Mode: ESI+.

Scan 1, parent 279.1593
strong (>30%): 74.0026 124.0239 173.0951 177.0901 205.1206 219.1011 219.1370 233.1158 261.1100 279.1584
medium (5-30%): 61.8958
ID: Ion formula C16H23O4+; adduct and structure open. (p = 0.98). RT 0.1 min.
Peaks: 173.0951 C12H13O+ loss of C4H10O3 | 177.0901 C11H13O2+ loss of C5H10O2 | 205.1206 C13H17O2+ loss of C3H6O2 | 219.1011 C13H15O3+ loss of C3H8O | 219.1370 C14H19O2+ loss of C2H4O2 | 233.1158 C14H17O3+ loss of C2H6O | 279.1584 C16H23O4+ (precursor)
Ranked candidates for C16H22O4 [M+H]+: CC(C)c1cc2c(cc1CCCC(=O)O)OCCCO2 (0.08) | CCc1c2c(c(OC)c(OC)c1OC)C=CC(C)(C)O2 (in silico) (0.04) | none of these (0.88)

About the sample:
Source given for the study: environmental samples
MS platform: LTQ Orbitrap Elite
Preparation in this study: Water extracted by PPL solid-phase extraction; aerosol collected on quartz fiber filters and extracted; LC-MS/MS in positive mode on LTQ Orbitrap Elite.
Sample: material: seawater or river water; extract: PPL solid-phase extraction; setting: surf zone; site: Imperial Beach; method: LC-MS/MS positive mode, LTQ Orbitrap Elite; latitude and longitude as deposited: 32.58 N, 117.13 W
Dataset: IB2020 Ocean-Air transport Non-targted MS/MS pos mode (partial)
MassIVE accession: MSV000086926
